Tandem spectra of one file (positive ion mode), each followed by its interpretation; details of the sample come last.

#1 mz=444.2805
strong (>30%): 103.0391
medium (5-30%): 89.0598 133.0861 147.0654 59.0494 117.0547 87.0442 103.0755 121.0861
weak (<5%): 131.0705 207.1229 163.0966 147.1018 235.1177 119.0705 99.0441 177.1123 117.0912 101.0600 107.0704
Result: Peaks explained: 103.0391 C4H7O3+, 89.0598 C4H9O2+. Likely formula C19H38O10 ([M+NH4]+, ion C19H42NO10+). Likely class: Carboxylic acids and derivatives. It comes off at 848 s.
Ranked candidates for C19H38O10 [M+NH4]+: 0.27 CCOC(=O)COCCOCCOCCOCCOCCOCCOCCOC; 0.04 CCOCCOCCOCCOCCOCCOCCOCCOCC(=O)OC; 0.69 other

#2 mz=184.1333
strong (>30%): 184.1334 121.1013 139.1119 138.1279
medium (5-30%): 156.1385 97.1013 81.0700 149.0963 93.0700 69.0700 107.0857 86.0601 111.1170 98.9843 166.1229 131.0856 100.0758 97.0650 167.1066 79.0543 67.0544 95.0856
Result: Assigned ions: 156.1385 C9H18NO+, 139.1119 C9H15O+, 138.1279 C9H16N+, 121.1013 C9H13+. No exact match. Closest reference: Sebacic acid, O=C(O)CCCCCCCCC(=O)O ([M+H-H2O]+ 185.1172), shifted by -0.9840 (+HN -O). 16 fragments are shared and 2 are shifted. Ion formula C10H18NO2+. The scaffold is a hypothesis. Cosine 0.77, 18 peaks. It comes off at 852 s.

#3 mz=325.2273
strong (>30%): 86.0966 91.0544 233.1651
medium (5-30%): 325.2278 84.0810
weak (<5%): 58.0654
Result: Fragments: 233.1651 C14H21N2O+, 91.0544 C7H7+, 86.0966 C5H12N+, 84.0810 C5H10N+, 58.0654 C3H8N+. Putatively Denatonium (C21H29N2O, [M]+): CC[N+](CC)(CC(=O)Nc1c(C)cccc1C)Cc1ccccc1. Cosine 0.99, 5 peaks. It comes off at 855 s.

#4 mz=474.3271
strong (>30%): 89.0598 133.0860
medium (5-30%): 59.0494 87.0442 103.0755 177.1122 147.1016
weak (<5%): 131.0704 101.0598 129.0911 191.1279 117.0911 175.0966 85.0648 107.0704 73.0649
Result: Peaks explained: 133.0860 C6H13O3+, 89.0598 C4H9O2+, 87.0442 C4H7O2+, 59.0494 C3H7O+. Likely formula C21H44O10 ([M+NH4]+, ion C21H48NO10+). It comes off at 852 s.
Ranked candidates for C21H44O10 [M+NH4]+: 0.12 CCOCCOCCOCCOCCOCCOCCOCCOCCOCCOC; 0.88 other

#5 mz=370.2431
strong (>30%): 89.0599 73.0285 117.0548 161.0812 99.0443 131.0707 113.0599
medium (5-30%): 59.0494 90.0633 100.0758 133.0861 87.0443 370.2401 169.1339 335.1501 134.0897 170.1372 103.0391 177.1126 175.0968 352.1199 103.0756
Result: Main product ions: 161.0812 C7H13O4+, 117.0548 C5H9O3+, 89.0599 C4H9O2+, 73.0285 C3H5O2+. Likely formula C16H32O8 ([M+NH4]+, ion C16H36NO8+). It comes off at 847 s.

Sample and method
MS platform: Q Exactive HF
Study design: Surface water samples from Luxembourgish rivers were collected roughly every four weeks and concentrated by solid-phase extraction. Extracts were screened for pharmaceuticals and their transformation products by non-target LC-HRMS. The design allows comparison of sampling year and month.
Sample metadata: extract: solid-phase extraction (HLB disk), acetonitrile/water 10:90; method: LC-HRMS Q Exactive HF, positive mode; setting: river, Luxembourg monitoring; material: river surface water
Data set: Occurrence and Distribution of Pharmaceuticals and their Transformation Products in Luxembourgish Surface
